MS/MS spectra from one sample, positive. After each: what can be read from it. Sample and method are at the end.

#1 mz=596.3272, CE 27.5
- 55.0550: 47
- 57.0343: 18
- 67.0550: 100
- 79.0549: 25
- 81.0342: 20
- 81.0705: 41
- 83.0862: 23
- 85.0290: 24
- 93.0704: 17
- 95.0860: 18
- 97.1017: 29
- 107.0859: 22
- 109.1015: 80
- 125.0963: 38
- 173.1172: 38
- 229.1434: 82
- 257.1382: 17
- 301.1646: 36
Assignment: Peaks explained: 229.1434 C12H21O4+, 109.1015 C8H13+, 67.0550 C5H7+, 55.0550 C4H7+. C27H50NO13+; most likely C27H46O13 as [M+NH4]+. No structure assigned.

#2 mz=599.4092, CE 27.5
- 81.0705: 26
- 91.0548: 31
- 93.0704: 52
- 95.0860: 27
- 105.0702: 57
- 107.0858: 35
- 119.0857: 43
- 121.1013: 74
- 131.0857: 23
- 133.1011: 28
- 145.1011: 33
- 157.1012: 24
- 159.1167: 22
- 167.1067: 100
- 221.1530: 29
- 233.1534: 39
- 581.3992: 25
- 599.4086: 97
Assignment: The ion is C40H55O4+. Class: Prenol lipids.

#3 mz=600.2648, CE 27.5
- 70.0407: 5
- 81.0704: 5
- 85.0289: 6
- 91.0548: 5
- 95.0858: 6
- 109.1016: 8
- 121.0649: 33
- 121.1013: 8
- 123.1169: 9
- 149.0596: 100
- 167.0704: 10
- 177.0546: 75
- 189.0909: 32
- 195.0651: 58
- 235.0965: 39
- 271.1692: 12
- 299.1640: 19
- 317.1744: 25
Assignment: Peaks explained: 235.0965 C13H15O4+, 195.0651 C10H11O4+, 177.0546 C10H9O3+, 149.0596 C9H9O2+. C28H42NO13+; most likely C28H38O13 as [M+NH4]+. No structure assigned.

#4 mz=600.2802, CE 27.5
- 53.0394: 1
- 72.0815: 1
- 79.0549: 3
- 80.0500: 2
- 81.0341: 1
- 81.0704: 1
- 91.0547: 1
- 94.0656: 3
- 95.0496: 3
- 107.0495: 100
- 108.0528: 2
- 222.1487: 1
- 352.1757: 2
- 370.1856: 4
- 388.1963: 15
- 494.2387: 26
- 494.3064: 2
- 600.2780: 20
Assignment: Unknown.

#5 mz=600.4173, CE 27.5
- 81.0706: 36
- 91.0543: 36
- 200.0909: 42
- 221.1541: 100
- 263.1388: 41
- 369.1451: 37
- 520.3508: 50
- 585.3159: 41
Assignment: Not annotated.

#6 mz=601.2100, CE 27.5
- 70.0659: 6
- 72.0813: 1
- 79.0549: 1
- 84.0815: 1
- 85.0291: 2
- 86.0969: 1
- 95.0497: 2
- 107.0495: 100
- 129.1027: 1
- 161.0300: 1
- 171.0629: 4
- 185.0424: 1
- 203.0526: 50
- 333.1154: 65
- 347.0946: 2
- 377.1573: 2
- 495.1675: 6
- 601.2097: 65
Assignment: Main product ions: 203.0526 C6H12NaO6+, 107.0495 C7H7O+. C25H38NaO15+; most likely C25H38O15 as [M+Na]+. No structure assigned. Class: Organooxygen compounds.
Chance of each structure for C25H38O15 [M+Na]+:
- CCC(C)(OC1OC(CO)C(O)C(O)C1O)C(O)C(=O)OCc1ccc(OC2OC(CO)C(O)C(O)C2O)cc1 (in silico), p=0.11
- CCC(C)(O)C(OC1OC(CO)C(O)C(O)C1O)C(=O)OCc1ccc(OC2OC(CO)C(O)C(O)C2O)cc1 (in silico), p=0.03
- none of these, p=0.86

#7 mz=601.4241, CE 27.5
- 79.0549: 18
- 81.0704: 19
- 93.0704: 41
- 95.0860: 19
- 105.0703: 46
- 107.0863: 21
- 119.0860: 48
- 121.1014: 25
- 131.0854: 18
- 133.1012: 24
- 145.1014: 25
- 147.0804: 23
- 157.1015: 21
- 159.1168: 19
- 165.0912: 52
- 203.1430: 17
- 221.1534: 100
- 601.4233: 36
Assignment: The ion is C40H57O4+. Class: Prenol lipids.

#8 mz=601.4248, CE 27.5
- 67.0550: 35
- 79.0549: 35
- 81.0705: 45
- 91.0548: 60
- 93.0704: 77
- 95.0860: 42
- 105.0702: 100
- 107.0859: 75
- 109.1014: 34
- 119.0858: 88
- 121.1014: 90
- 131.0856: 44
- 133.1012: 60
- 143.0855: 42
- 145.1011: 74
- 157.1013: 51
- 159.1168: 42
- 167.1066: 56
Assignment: Peaks explained: 145.1011 C11H13+, 121.1014 C9H13+, 119.0858 C9H11+, 107.0859 C8H11+, 105.0702 C8H9+, 93.0704 C7H9+. The ion is C40H57O4+.

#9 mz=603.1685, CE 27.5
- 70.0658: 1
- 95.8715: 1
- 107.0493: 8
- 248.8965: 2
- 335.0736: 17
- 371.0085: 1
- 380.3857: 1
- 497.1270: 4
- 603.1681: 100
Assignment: The ion is C27H32NaO14+.

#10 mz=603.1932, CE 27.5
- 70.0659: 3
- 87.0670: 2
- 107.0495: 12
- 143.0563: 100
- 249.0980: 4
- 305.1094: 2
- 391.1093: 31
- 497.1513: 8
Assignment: No confident match or formula.

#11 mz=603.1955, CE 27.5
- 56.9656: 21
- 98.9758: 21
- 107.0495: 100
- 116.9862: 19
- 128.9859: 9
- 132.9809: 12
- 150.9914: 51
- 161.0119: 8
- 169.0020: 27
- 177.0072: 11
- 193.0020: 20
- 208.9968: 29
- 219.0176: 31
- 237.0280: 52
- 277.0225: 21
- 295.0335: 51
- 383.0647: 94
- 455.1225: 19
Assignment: No annotation.

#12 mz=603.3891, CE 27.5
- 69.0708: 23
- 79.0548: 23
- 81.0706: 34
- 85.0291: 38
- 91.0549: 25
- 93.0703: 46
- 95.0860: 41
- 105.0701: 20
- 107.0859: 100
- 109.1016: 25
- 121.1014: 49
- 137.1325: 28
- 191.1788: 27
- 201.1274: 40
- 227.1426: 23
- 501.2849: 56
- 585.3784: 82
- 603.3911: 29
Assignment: Peaks explained: 585.3784 C35H53O7+, 501.2849 C29H41O7+, 121.1014 C9H13+, 107.0859 C8H11+. C35H55O8+; most likely C35H54O8 as [M+H]+. No structure assigned.

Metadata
Species named by the depositors: Cucurbita moschata
Acquired on: Q Exactive
Dataset: Reference metabolome of Cucurbita moschata, several tissues, redundant spectra removed
